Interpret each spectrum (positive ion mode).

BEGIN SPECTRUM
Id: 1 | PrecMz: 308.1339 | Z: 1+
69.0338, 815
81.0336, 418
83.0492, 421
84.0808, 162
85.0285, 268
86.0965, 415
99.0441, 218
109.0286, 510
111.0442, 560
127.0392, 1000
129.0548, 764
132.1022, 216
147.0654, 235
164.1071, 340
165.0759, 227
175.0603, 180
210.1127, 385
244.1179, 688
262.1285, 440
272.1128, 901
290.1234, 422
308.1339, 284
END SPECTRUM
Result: Composition C12H22NO8+; not identified further. Retention 0.4 min.
Assigned peaks: 308.1339: C12H22NO8+ (precursor); 290.1234: C12H20NO7+ (H2O lost); 272.1128: C12H18NO6+ (2 H2O lost); 262.1285: C11H20NO6+ (CH2O2 lost); 244.1179: C11H18NO5+ (CH2O2 + H2O lost); 210.1127: C11H16NO3+ (CH6O5 lost); 175.0603: C7H11O5+ (C5H11NO3 lost); 165.0759: C6H13O5+ (C6H9NO3 lost); 164.1071: C10H14NO+ (C2H8O7 lost); 147.0654: C6H11O4+ (C6H11NO4 lost); 132.1022: C6H14NO2+ (C6H8O6 lost); 129.0548: C6H9O3+ (C6H13NO5 lost); 127.0392: C6H7O3+ (C6H15NO5 lost); 111.0442: C6H7O2+ (C6H15NO6 lost); 109.0286: C6H5O2+ (C6H17NO6 lost); 99.0441: C5H7O2+; 86.0965: C5H12N+; 85.0285: C4H5O2+; 84.0808: C5H10N+; 83.0492: C5H7O+; 81.0336: C5H5O+; 69.0338: C4H5O+

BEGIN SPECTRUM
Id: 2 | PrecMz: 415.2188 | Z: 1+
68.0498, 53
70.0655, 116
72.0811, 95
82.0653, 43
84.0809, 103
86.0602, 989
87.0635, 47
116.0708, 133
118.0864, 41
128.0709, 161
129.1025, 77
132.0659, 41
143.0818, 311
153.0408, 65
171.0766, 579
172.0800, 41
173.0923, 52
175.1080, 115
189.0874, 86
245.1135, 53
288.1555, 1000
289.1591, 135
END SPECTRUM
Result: C18H31N4O7+; most likely C18H30N4O7 as [M+H]+. No structure assigned. Likely class: Carboxylic acids and derivatives. Retention 0.5 min.
Assigned peaks: 288.1555: C12H22N3O5+ (C6H9NO2 lost); 245.1135: C10H17N2O5+ (C8H14N2O2 lost); 189.0874: C7H13N2O4+; 175.1080: C7H15N2O3+; 173.0923: C7H13N2O3+; 171.0766: C7H11N2O3+; 153.0408: C5H5N4O2+; 143.0818: C6H11N2O2+; 132.0659: C5H10NO3+; 129.1025: C6H13N2O+; 128.0709: C6H10NO2+; 118.0864: C5H12NO2+; 116.0708: C5H10NO2+; 86.0602: C4H8NO+; 84.0809: C5H10N+; 82.0653: C5H8N+; 72.0811: C4H10N+; 70.0655: C4H8N+; 68.0498: C4H6N+

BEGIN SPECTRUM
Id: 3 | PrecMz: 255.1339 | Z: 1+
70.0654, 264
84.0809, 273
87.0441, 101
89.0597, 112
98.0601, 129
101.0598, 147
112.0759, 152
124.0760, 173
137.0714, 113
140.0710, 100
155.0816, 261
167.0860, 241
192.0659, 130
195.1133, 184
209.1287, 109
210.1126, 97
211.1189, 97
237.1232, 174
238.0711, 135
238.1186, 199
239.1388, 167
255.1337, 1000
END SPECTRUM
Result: Best ion formula, uncertain: C12H19N2O4+. Retention 0.5 min.
Assigned peaks: 255.1337: C12H19N2O4+ (precursor); 237.1232: C12H17N2O3+ (H2O lost); 210.1126: C11H16NO3+ (CH3NO lost); 209.1287: C11H17N2O2+ (CH2O2 lost); 195.1133: C10H15N2O2+ (C2H4O2 lost); 192.0659: C10H10NO3+ (C2H9NO lost); 155.0816: C7H11N2O2+ (C5H8O2 lost); 140.0710: C7H10NO2+ (C5H9NO2 lost); 137.0714: C7H9N2O+ (C5H10O3 lost); 124.0760: C7H10NO+ (C5H9NO3 lost); 112.0759: C6H10NO+ (C6H9NO3 lost); 101.0598: C5H9O2+ (C7H10N2O2 lost); 98.0601: C5H8NO+ (C7H11NO3 lost); 89.0597: C4H9O2+ (C8H10N2O2 lost); 87.0441: C4H7O2+ (C8H12N2O2 lost); 84.0809: C5H10N+ (C7H9NO4 lost); 70.0654: C4H8N+ (C8H11NO4 lost)

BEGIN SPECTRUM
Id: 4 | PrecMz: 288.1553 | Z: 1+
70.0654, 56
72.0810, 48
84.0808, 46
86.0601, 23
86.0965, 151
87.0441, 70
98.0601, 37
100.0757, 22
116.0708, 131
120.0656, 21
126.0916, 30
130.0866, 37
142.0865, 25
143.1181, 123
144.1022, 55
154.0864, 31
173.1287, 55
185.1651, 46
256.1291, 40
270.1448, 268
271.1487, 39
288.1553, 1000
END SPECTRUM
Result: Composition C12H22N3O5+; not identified further. Retention 0.6 min.
Assigned peaks: 288.1553: C12H22N3O5+ (precursor); 270.1448: C12H20N3O4+ (H2O lost); 256.1291: C11H18N3O4+ (CH4O lost); 185.1651: C10H21N2O+ (C2HNO4 lost); 173.1287: C8H17N2O2+ (C4H5NO3 lost); 154.0864: C8H12NO2+ (C4H10N2O3 lost); 144.1022: C7H14NO2+ (C5H8N2O3 lost); 143.1181: C7H15N2O+ (C5H7NO4 lost); 142.0865: C7H12NO2+ (C5H10N2O3 lost); 130.0866: C6H12NO2+ (C6H10N2O3 lost); 126.0916: C7H12NO+ (C5H10N2O4 lost); 120.0656: C4H10NO3+ (C8H12N2O2 lost); 116.0708: C5H10NO2+ (C7H12N2O3 lost); 100.0757: C5H10NO+ (C7H12N2O4 lost); 98.0601: C5H8NO+ (C7H14N2O4 lost); 87.0441: C4H7O2+; 86.0965: C5H12N+; 86.0601: C4H8NO+; 84.0808: C5H10N+; 72.0810: C4H10N+; 70.0654: C4H8N+

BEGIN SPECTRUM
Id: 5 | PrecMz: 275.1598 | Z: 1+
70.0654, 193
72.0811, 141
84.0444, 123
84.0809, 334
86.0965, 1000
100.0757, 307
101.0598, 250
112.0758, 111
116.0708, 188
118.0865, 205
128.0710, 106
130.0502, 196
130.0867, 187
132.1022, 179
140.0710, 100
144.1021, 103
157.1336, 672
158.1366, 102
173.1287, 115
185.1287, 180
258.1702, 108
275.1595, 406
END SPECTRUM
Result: Best ion formula, uncertain: C12H23N2O5+. This ion alone may not settle the call. Retention 0.6 min.
Assigned peaks: 275.1595: C12H23N2O5+ (precursor); 185.1287: C9H17N2O2+ (C3H6O3 lost); 173.1287: C8H17N2O2+ (C4H6O3 lost); 157.1336: C8H17N2O+ (C4H6O4 lost); 144.1021: C7H14NO2+ (C5H9NO3 lost); 140.0710: C7H10NO2+ (C5H13NO3 lost); 132.1022: C6H14NO2+ (C6H9NO3 lost); 130.0867: C6H12NO2+ (C6H11NO3 lost); 130.0502: C5H8NO3+ (C7H15NO2 lost); 128.0710: C6H10NO2+ (C6H13NO3 lost); 118.0865: C5H12NO2+ (C7H11NO3 lost); 116.0708: C5H10NO2+ (C7H13NO3 lost); 112.0758: C6H10NO+ (C6H13NO4 lost); 101.0598: C5H9O2+ (C7H14N2O3 lost); 100.0757: C5H10NO+ (C7H13NO4 lost); 86.0965: C5H12N+ (C7H11NO5 lost); 84.0809: C5H10N+ (C7H13NO5 lost); 84.0444: C4H6NO+ (C8H17NO4 lost); 72.0811: C4H10N+; 70.0654: C4H8N+

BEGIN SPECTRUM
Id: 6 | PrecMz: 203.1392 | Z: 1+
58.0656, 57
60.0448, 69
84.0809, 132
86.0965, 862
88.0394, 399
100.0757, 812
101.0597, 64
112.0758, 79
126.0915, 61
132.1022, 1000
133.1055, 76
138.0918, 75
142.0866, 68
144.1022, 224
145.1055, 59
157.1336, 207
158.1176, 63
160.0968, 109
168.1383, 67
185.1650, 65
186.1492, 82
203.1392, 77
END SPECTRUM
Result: C9H19N2O3+; most likely C9H18N2O3 as [M+H]+. No structure assigned. Retention 0.6 min.
Possible structures for C9H18N2O3 [M+H]+ (probability): 0.11 Ala-Leu, CC(C)CC(NC(=O)C(C)N)C(=O)O; 0.08 Ala-Ile, CCC(C)C(NC(=O)C(C)N)C(=O)O; 0.81 not listed
Assigned peaks: 203.1392: C9H19N2O3+ (precursor); 160.0968: C7H14NO3+ (C2H5N lost); 158.1176: C8H16NO2+ (CH3NO lost); 157.1336: C8H17N2O+ (CH2O2 lost); 144.1022: C7H14NO2+ (C2H5NO lost); 142.0866: C7H12NO2+ (C2H7NO lost); 138.0918: C8H12NO+ (CH7NO2 lost); 132.1022: C6H14NO2+ (C3H5NO lost); 126.0915: C7H12NO+ (C2H7NO2 lost); 112.0758: C6H10NO+ (C3H9NO2 lost); 101.0597: C5H9O2+ (C4H10N2O lost); 100.0757: C5H10NO+ (C4H9NO2 lost); 88.0394: C3H6NO2+ (C6H13NO lost); 86.0965: C5H12N+ (C4H7NO3 lost); 84.0809: C5H10N+ (C4H9NO3 lost); 60.0448: C2H6NO+ (C7H13NO2 lost); 58.0656: C3H8N+ (C6H11NO3 lost)

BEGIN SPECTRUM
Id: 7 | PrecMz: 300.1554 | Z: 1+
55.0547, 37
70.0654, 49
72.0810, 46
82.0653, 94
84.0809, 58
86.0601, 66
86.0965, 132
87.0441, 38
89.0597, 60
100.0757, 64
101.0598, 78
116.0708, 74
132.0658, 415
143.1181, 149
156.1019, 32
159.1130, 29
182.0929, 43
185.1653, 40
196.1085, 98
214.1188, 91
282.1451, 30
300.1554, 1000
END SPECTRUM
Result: Composition C13H22N3O5+; not identified further. Retention 0.7 min.
Assigned peaks: 300.1554: C13H22N3O5+ (precursor); 282.1451: C13H20N3O4+ (H2O lost); 214.1188: C9H16N3O3+ (C4H6O2 lost); 196.1085: C9H14N3O2+ (C4H8O3 lost); 185.1653: C10H21N2O+ (C3HNO4 lost); 182.0929: C8H12N3O2+ (C5H10O3 lost); 159.1130: C7H15N2O2+ (C6H7NO3 lost); 156.1019: C8H14NO2+ (C5H8N2O3 lost); 143.1181: C7H15N2O+ (C6H7NO4 lost); 132.0658: C5H10NO3+ (C8H12N2O2 lost); 116.0708: C5H10NO2+ (C8H12N2O3 lost); 101.0598: C5H9O2+ (C8H13N3O3 lost); 100.0757: C5H10NO+; 89.0597: C4H9O2+; 87.0441: C4H7O2+; 86.0965: C5H12N+; 86.0601: C4H8NO+; 84.0809: C5H10N+; 82.0653: C5H8N+; 72.0810: C4H10N+; 70.0654: C4H8N+; 55.0547: C4H7+

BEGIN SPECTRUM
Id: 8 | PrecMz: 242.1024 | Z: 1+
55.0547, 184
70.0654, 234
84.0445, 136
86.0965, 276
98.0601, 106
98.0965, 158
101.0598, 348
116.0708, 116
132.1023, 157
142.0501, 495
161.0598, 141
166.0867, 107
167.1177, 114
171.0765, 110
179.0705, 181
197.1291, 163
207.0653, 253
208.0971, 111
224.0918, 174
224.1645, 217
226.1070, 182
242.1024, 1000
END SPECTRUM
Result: C11H16NO5+; most likely C11H15NO5 as [M+H]+. No structure assigned. Retention 0.8 min.
Assigned peaks: 242.1024: C11H16NO5+ (precursor); 224.0918: C11H14NO4+ (H2O lost); 207.0653: C11H11O4+ (H2O + NH3 lost); 179.0705: C10H11O3+ (CH5NO2 lost); 166.0867: C9H12NO2+ (C2H4O3 lost); 161.0598: C10H9O2+ (CH7NO3 lost); 142.0501: C6H8NO3+ (C5H8O2 lost); 116.0708: C5H10NO2+ (C6H6O3 lost); 101.0598: C5H9O2+ (C6H7NO3 lost); 98.0965: C6H12N+ (C5H4O5 lost); 98.0601: C5H8NO+ (C6H8O4 lost); 86.0965: C5H12N+ (C6H4O5 lost); 84.0445: C4H6NO+ (C7H10O4 lost); 70.0654: C4H8N+ (C7H8O5 lost); 55.0547: C4H7+ (C7H9NO5 lost)

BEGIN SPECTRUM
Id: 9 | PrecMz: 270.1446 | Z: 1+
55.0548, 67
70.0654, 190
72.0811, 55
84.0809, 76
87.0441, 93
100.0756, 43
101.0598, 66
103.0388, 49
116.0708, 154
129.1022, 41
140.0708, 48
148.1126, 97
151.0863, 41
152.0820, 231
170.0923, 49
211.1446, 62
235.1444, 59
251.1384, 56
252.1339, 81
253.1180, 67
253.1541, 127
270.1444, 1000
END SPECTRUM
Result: C12H20N3O4+; most likely C12H19N3O4 as [M+H]+. No structure assigned. Retention 0.9 min.
Assigned peaks: 270.1444: C12H20N3O4+ (precursor); 253.1180: C12H17N2O4+ (NH3 lost); 252.1339: C12H18N3O3+ (H2O lost); 211.1446: C11H19N2O2+ (CHNO2 lost); 170.0923: C7H12N3O2+ (C5H8O2 lost); 152.0820: C7H10N3O+ (C5H10O3 lost); 151.0863: C8H11N2O+ (C4H9NO3 lost); 148.1126: C10H14N+ (C2H6N2O4 lost); 140.0708: C7H10NO2+ (C5H10N2O2 lost); 129.1022: C6H13N2O+ (C6H7NO3 lost); 116.0708: C5H10NO2+ (C7H10N2O2 lost); 103.0388: C4H7O3+ (C8H13N3O lost); 101.0598: C5H9O2+ (C7H11N3O2 lost); 100.0756: C5H10NO+ (C7H10N2O3 lost); 87.0441: C4H7O2+ (C8H13N3O2 lost); 84.0809: C5H10N+ (C7H10N2O4 lost); 72.0811: C4H10N+ (C8H10N2O4 lost); 70.0654: C4H8N+; 55.0548: C4H7+

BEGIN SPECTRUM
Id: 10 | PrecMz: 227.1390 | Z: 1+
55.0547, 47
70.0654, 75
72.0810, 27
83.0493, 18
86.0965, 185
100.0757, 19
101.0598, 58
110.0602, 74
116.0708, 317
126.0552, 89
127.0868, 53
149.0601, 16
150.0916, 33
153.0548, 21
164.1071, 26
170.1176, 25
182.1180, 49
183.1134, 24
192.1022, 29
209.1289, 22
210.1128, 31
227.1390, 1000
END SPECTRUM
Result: Composition C11H19N2O3+; not identified further. Retention 0.9 min.
Assigned peaks: 227.1390: C11H19N2O3+ (precursor); 210.1128: C11H16NO3+ (NH3 lost); 209.1289: C11H17N2O2+ (H2O lost); 192.1022: C11H14NO2+ (H2O + NH3 lost); 183.1134: C9H15N2O2+ (C2H4O lost); 182.1180: C10H16NO2+ (CH3NO lost); 170.1176: C9H16NO2+ (C2H3NO lost); 164.1071: C10H14NO+ (CH5NO2 lost); 153.0548: C8H9O3+ (C3H10N2 lost); 150.0916: C9H12NO+ (C2H7NO2 lost); 149.0601: C9H9O2+ (C2H10N2O lost); 127.0868: C6H11N2O+ (C5H8O2 lost); 126.0552: C6H8NO2+ (C5H11NO lost); 116.0708: C5H10NO2+ (C6H9NO lost); 110.0602: C6H8NO+ (C5H11NO2 lost); 101.0598: C5H9O2+ (C6H10N2O lost); 100.0757: C5H10NO+ (C6H9NO2 lost); 86.0965: C5H12N+ (C6H7NO3 lost); 83.0493: C5H7O+ (C6H12N2O2 lost); 72.0810: C4H10N+ (C7H9NO3 lost); 70.0654: C4H8N+ (C7H11NO3 lost); 55.0547: C4H7+ (C7H12N2O3 lost)

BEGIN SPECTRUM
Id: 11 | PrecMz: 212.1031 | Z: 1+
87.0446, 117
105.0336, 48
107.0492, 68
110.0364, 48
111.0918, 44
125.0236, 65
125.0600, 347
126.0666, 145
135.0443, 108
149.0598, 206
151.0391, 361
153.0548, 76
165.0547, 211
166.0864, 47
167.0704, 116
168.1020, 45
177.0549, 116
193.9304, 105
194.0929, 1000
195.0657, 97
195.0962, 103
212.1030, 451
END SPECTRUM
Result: C9H14N3O3+; most likely C9H13N3O3 as [M+H]+. No structure assigned. Retention 1.0 min.
Assigned peaks: 212.1030: C9H14N3O3+ (precursor); 194.0929: C9H12N3O2+ (H2O lost); 153.0548: C8H9O3+ (CH5N3 lost); 151.0391: C8H7O3+ (CH7N3 lost); 135.0443: C8H7O2+ (CH7N3O lost); 126.0666: C5H8N3O+ (C4H6O2 lost); 125.0600: C7H9O2+ (C2H5N3O lost); 125.0236: C6H5O3+ (C3H9N3 lost); 111.0918: C6H11N2+ (C3H3NO3 lost); 107.0492: C7H7O+ (C2H7N3O2 lost); 105.0336: C7H5O+ (C2H9N3O2 lost); 87.0446: C4H7O2+ (C5H7N3O lost)

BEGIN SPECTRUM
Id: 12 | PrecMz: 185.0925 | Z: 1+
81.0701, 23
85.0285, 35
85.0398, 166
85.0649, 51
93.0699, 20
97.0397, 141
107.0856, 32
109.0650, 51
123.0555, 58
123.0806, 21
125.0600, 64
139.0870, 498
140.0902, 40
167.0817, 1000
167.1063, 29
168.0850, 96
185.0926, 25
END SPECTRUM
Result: C8H13N2O3+; most likely C8H12N2O3 as [M+H]+. No structure assigned. Retention 1.0 min.
Possible structures for C8H12N2O3 [M+H]+ (probability): 0.28 5-(2-oxo-1H-imidazol-3-yl)pentanoic acid, O=C(O)CCCCn1cc[nH]c1=O; 0.72 not listed
Assigned peaks: 185.0926: C8H13N2O3+ (precursor); 167.0817: C8H11N2O2+ (H2O lost); 139.0870: C7H11N2O+ (CH2O2 lost); 125.0600: C7H9O2+ (CH4N2O lost); 123.0555: C6H7N2O+ (C2H6O2 lost); 109.0650: C7H9O+ (CH4N2O2 lost); 97.0397: C4H5N2O+ (C4H8O2 lost); 85.0649: C5H9O+ (C3H4N2O2 lost); 85.0398: C3H5N2O+ (C5H8O2 lost)

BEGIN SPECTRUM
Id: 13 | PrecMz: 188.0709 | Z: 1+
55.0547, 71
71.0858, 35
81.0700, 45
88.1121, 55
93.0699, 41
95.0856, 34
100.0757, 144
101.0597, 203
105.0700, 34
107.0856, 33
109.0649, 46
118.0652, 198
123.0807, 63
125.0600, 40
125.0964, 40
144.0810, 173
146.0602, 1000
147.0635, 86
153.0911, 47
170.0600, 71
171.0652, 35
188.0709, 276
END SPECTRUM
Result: Composition C11H10NO2+; not identified further. Retention 1.3 min.
Assigned peaks: 188.0709: C11H10NO2+ (precursor); 170.0600: C11H8NO+ (H2O lost); 146.0602: C9H8NO+ (C2H2O lost); 144.0810: C10H10N+ (CO2 lost); 118.0652: C8H8N+ (C3H2O2 lost)

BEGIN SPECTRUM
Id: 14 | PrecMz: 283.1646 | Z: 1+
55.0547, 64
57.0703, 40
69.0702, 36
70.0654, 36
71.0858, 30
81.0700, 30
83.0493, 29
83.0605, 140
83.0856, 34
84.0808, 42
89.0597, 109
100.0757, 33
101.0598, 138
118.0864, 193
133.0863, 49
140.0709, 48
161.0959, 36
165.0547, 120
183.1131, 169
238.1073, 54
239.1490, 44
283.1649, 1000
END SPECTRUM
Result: Ion C14H23N2O4+; neutral C14H22N2O4, RDBE 5; structure open. Retention 1.3 min.
Assigned peaks: 283.1649: C14H23N2O4+ (precursor); 238.1073: C12H16NO4+ (C2H7N lost); 183.1131: C9H15N2O2+ (C5H8O2 lost); 165.0547: C9H9O3+ (C5H14N2O lost); 161.0959: C11H13O+ (C3H10N2O3 lost); 140.0709: C7H10NO2+ (C7H13NO2 lost); 118.0864: C5H12NO2+ (C9H11NO2 lost); 101.0598: C5H9O2+ (C9H14N2O2 lost); 100.0757: C5H10NO+ (C9H13NO3 lost); 84.0808: C5H10N+ (C9H13NO4 lost); 83.0856: C6H11+; 83.0605: C4H7N2+; 83.0493: C5H7O+; 81.0700: C6H9+; 71.0858: C5H11+; 70.0654: C4H8N+; 69.0702: C5H9+; 57.0703: C4H9+; 55.0547: C4H7+

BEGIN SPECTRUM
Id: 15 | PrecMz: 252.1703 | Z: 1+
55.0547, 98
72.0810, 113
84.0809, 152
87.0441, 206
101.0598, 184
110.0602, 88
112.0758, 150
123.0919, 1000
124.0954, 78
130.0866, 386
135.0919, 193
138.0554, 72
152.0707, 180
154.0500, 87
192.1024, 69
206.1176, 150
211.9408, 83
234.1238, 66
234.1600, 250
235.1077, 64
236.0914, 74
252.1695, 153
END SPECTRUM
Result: Composition C13H22N3O2+; not identified further. Retention 1.4 min.
Assigned peaks: 252.1695: C13H22N3O2+ (precursor); 234.1600: C13H20N3O+ (H2O lost); 206.1176: C12H16NO2+ (CH6N2 lost); 192.1024: C11H14NO2+ (C2H8N2 lost); 152.0707: C8H10NO2+ (C5H12N2 lost); 138.0554: C7H8NO2+ (C6H14N2 lost); 135.0919: C8H11N2+ (C5H11NO2 lost); 130.0866: C6H12NO2+ (C7H10N2 lost); 123.0919: C7H11N2+ (C6H11NO2 lost); 112.0758: C6H10NO+ (C7H12N2O lost); 110.0602: C6H8NO+ (C7H14N2O lost); 101.0598: C5H9O2+ (C8H13N3 lost); 87.0441: C4H7O2+ (C9H15N3 lost); 84.0809: C5H10N+ (C8H12N2O2 lost); 72.0810: C4H10N+ (C9H12N2O2 lost); 55.0547: C4H7+ (C9H15N3O2 lost)

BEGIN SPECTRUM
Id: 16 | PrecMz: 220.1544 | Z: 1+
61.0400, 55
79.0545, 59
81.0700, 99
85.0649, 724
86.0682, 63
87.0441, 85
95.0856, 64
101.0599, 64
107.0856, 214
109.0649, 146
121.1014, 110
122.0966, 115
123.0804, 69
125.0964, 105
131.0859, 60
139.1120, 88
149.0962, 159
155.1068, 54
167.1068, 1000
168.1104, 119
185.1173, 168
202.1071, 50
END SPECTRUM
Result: C10H22NO4+; most likely C10H18O4 as [M+NH4]+. No structure assigned. Retention 1.4 min.
Assigned peaks: 185.1173: C10H17O3+ (H2O + NH3 lost); 167.1068: C10H15O2+ (2 H2O + NH3 lost); 155.1068: C9H15O2+ (CH7NO2 lost); 149.0962: C10H13O+ (H9NO3 lost); 139.1120: C9H15O+ (CH7NO3 lost); 131.0859: C10H11+ (H11NO4 lost); 125.0964: C8H13O+ (C2H9NO3 lost); 123.0804: C8H11O+ (C2H11NO3 lost); 121.1014: C9H13+ (CH9NO4 lost); 109.0649: C7H9O+ (C3H13NO3 lost); 107.0856: C8H11+ (C2H11NO4 lost); 101.0599: C5H9O2+ (C5H13NO2 lost); 95.0856: C7H11+ (C3H11NO4 lost); 87.0441: C4H7O2+ (C6H15NO2 lost); 85.0649: C5H9O+ (C5H13NO3 lost); 81.0700: C6H9+ (C4H13NO4 lost); 79.0545: C6H7+ (C4H15NO4 lost)

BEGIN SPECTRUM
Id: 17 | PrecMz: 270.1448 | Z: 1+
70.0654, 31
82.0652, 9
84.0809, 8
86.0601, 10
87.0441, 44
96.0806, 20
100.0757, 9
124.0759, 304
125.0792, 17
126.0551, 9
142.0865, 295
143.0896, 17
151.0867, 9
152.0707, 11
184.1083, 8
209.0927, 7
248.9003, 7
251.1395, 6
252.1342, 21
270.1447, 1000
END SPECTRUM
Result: Composition C12H20N3O4+; not identified further. Retention 1.4 min.
Assigned peaks: 270.1447: C12H20N3O4+ (precursor); 252.1342: C12H18N3O3+ (H2O lost); 142.0865: C7H12NO2+ (C5H8N2O2 lost); 124.0759: C7H10NO+ (C5H10N2O3 lost); 96.0806: C6H10N+ (C6H10N2O4 lost); 87.0441: C4H7O2+ (C8H13N3O2 lost); 70.0654: C4H8N+

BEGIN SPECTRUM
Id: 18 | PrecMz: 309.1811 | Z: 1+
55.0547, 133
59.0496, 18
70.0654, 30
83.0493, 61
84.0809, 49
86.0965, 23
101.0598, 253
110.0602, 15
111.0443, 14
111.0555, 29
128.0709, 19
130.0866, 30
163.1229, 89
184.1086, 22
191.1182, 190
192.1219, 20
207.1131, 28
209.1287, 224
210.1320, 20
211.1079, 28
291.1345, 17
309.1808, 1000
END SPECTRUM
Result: Composition C16H25N2O4+; not identified further. Retention 1.5 min.
Assigned peaks: 309.1808: C16H25N2O4+ (precursor); 211.1079: C10H15N2O3+ (C6H10O lost); 209.1287: C11H17N2O2+ (C5H8O2 lost); 207.1131: C11H15N2O2+ (C5H10O2 lost); 191.1182: C11H15N2O+ (C5H10O3 lost); 163.1229: C10H15N2+ (C6H10O4 lost); 130.0866: C6H12NO2+ (C10H13NO2 lost); 128.0709: C6H10NO2+ (C10H15NO2 lost); 111.0555: C5H7N2O+ (C11H18O3 lost); 111.0443: C6H7O2+ (C10H18N2O2 lost); 110.0602: C6H8NO+ (C10H17NO3 lost); 101.0598: C5H9O2+; 86.0965: C5H12N+; 84.0809: C5H10N+; 83.0493: C5H7O+; 70.0654: C4H8N+; 59.0496: C3H7O+; 55.0547: C4H7+

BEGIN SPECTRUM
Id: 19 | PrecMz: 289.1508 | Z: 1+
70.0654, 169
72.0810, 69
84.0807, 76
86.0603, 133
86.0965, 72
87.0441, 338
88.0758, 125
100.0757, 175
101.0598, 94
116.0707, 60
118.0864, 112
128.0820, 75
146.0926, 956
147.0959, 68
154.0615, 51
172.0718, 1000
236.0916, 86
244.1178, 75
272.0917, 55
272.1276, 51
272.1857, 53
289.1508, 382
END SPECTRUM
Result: Best ion formula, uncertain: C11H21N4O5+. Retention 1.5 min.
Assigned peaks: 289.1508: C11H21N4O5+ (precursor); 172.0718: C6H10N3O3+ (C5H11NO2 lost); 154.0615: C6H8N3O2+ (C5H13NO3 lost); 146.0926: C5H12N3O2+ (C6H9NO3 lost); 128.0820: C5H10N3O+ (C6H11NO4 lost); 118.0864: C5H12NO2+ (C6H9N3O3 lost); 116.0707: C5H10NO2+ (C6H11N3O3 lost); 101.0598: C5H9O2+ (C6H12N4O3 lost); 100.0757: C5H10NO+ (C6H11N3O4 lost); 88.0758: C4H10NO+; 87.0441: C4H7O2+; 86.0965: C5H12N+; 86.0603: C4H8NO+; 84.0807: C5H10N+; 72.0810: C4H10N+; 70.0654: C4H8N+

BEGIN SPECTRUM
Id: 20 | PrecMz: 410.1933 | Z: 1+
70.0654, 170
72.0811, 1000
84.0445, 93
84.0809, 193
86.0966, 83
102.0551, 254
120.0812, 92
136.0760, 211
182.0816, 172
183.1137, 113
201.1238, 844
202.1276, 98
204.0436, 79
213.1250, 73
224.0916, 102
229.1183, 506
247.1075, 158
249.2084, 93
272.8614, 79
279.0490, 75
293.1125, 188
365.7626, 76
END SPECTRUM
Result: C19H28N3O7+; most likely C19H27N3O7 as [M+H]+. No structure assigned. Likely class: Polypeptides. Retention 1.6 min.
Possible structures for C19H27N3O7 [M+H]+ (probability): 0.44 Val-Glu-Tyr, CC(C)C(N)C(=O)NC(CCC(=O)O)C(=O)NC(Cc1ccc(O)cc1)C(=O)O; 0.05 Glu-Val-Tyr, CC(C)C(NC(=O)C(N)CCC(=O)O)C(=O)NC(Cc1ccc(O)cc1)C(=O)O; 0.51 not listed
Assigned peaks: 293.1125: C14H17N2O5+ (C5H11NO2 lost); 247.1075: C13H15N2O3+ (C6H13NO4 lost); 229.1183: C10H17N2O4+ (C9H11NO3 lost); 224.0916: C11H14NO4+ (C8H14N2O3 lost); 201.1238: C9H17N2O3+; 183.1137: C9H15N2O2+; 182.0816: C9H12NO3+; 136.0760: C8H10NO+; 120.0812: C8H10N+; 102.0551: C4H8NO2+; 86.0966: C5H12N+; 84.0809: C5H10N+; 84.0445: C4H6NO+; 72.0811: C4H10N+; 70.0654: C4H8N+

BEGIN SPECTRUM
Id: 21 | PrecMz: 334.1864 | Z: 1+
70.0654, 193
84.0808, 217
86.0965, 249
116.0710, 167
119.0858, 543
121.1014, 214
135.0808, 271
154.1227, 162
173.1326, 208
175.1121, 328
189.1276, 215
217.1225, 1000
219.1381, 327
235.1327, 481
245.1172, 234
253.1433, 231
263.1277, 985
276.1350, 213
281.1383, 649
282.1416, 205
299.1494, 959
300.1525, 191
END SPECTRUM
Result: Composition C15H28NO7+; not identified further. Retention 1.7 min.
Assigned peaks: 299.1494: C15H23O6+ (H2O + NH3 lost); 281.1383: C15H21O5+ (2 H2O + NH3 lost); 263.1277: C15H19O4+ (H9NO3 lost); 253.1433: C14H21O4+ (CH7NO3 lost); 245.1172: C15H17O3+ (H11NO4 lost); 235.1327: C14H19O3+ (CH9NO4 lost); 219.1381: C14H19O2+ (CH9NO5 lost); 217.1225: C14H17O2+ (CH11NO5 lost); 189.1276: C13H17O+ (C2H11NO6 lost); 175.1121: C12H15O+ (C3H13NO6 lost); 173.1326: C13H17+ (C2H11NO7 lost); 154.1227: C9H16NO+ (C6H12O6 lost); 135.0808: C9H11O+ (C6H17NO6 lost); 121.1014: C9H13+; 119.0858: C9H11+

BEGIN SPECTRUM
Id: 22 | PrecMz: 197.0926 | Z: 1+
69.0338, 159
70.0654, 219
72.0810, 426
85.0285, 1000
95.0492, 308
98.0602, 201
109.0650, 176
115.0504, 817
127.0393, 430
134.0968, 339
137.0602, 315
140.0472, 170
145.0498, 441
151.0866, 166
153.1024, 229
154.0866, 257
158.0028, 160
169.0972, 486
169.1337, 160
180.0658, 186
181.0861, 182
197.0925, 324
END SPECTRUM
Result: Level 4: C9H13N2O3+. Retention 1.7 min.
Assigned peaks: 197.0925: C9H13N2O3+ (precursor); 180.0658: C9H10NO3+ (NH3 lost); 169.0972: C8H13N2O2+ (CO lost); 154.0866: C8H12NO2+ (HNCO lost); 153.1024: C8H13N2O+ (CO2 lost); 151.0866: C8H11N2O+ (CH2O2 lost); 140.0472: C7H8O3+•; 137.0602: C8H9O2+ (CH4N2O lost); 127.0393: C6H7O3+ (C3H6N2 lost); 115.0504: C4H7N2O2+ (C5H6O lost); 109.0650: C7H9O+ (C2H4N2O2 lost); 98.0602: C5H8NO+ (C4H5NO2 lost); 95.0492: C6H7O+ (C3H6N2O2 lost); 85.0285: C4H5O2+ (C5H8N2O lost); 72.0810: C4H10N+ (C5H3NO3 lost); 70.0654: C4H8N+ (C5H5NO3 lost); 69.0338: C4H5O+ (C5H8N2O2 lost)

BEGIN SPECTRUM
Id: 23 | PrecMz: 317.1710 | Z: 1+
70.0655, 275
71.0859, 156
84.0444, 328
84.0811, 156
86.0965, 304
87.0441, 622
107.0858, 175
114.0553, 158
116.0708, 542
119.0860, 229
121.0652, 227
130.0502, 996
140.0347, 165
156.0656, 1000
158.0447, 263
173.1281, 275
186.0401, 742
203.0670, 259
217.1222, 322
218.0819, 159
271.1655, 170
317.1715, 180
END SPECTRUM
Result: C14H25N2O6+; most likely C14H24N2O6 as [M+H]+. No structure assigned. Retention 1.8 min.
Assigned peaks: 317.1715: C14H25N2O6+ (precursor); 271.1655: C13H23N2O4+ (CH2O2 lost); 218.0819: C12H12NO3+ (C2H13NO3 lost); 203.0670: C7H11N2O5+ (C7H14O lost); 186.0401: C7H8NO5+ (C7H17NO lost); 173.1281: C8H17N2O2+ (C6H8O4 lost); 158.0447: C6H8NO4+ (C8H17NO2 lost); 156.0656: C7H10NO3+ (C7H15NO3 lost); 140.0347: C6H6NO3+ (C8H19NO3 lost); 130.0502: C5H8NO3+ (C9H17NO3 lost); 121.0652: C8H9O+ (C6H16N2O5 lost); 119.0860: C9H11+ (C5H14N2O6 lost); 116.0708: C5H10NO2+; 114.0553: C5H8NO2+; 107.0858: C8H11+; 87.0441: C4H7O2+; 86.0965: C5H12N+; 84.0811: C5H10N+; 84.0444: C4H6NO+; 71.0859: C5H11+; 70.0655: C4H8N+

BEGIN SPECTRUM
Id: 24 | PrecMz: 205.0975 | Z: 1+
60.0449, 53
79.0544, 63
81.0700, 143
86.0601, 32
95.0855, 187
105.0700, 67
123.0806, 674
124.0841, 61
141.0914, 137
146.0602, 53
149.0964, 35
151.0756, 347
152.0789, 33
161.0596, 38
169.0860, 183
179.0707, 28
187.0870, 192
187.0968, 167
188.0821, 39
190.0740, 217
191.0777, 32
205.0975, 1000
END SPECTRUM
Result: C11H13N2O2+; most likely C11H12N2O2 as [M+H]+. No structure assigned. Retention 1.8 min.
Assigned peaks: 205.0975: C11H13N2O2+ (precursor); 190.0740: C10H10N2O2+•; 187.0870: C11H11N2O+ (H2O lost); 161.0596: C10H9O2+ (CH4N2 lost); 151.0756: C9H11O2+ (C2H2N2 lost); 149.0964: C10H13O+ (CN2O lost); 146.0602: C9H8NO+ (C2H5NO lost); 123.0806: C8H11O+ (C3H2N2O lost); 105.0700: C8H9+ (C3H4N2O2 lost); 95.0855: C7H11+ (C4H2N2O2 lost); 86.0601: C4H8NO+ (C7H5NO lost); 81.0700: C6H9+ (C5H4N2O2 lost); 79.0544: C6H7+ (C5H6N2O2 lost); 60.0449: C2H6NO+ (C9H7NO lost)

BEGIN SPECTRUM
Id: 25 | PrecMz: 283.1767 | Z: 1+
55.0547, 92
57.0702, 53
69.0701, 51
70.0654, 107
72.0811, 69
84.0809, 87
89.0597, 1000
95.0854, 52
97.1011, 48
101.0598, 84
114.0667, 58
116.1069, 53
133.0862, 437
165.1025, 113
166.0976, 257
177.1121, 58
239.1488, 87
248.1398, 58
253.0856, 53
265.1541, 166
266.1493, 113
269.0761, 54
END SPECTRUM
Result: Best ion formula, uncertain: C13H23N4O3+. Retention 1.9 min.
Assigned peaks: 266.1493: C13H20N3O3+ (NH3 lost); 248.1398: C13H18N3O2+ (H2O + NH3 lost); 166.0976: C8H12N3O+ (C5H11NO2 lost); 165.1025: C9H13N2O+ (C4H10N2O2 lost); 116.1069: C6H14NO+ (C7H9N3O2 lost); 114.0667: C4H8N3O+ (C9H15NO2 lost); 101.0598: C5H9O2+ (C8H14N4O lost); 97.1011: C7H13+ (C6H10N4O3 lost); 95.0854: C7H11+ (C6H12N4O3 lost); 84.0809: C5H10N+ (C8H13N3O3 lost); 72.0811: C4H10N+; 70.0654: C4H8N+; 69.0701: C5H9+; 57.0702: C4H9+; 55.0547: C4H7+

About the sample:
Source: Homo sapiens
Instrument: Q Exactive
Study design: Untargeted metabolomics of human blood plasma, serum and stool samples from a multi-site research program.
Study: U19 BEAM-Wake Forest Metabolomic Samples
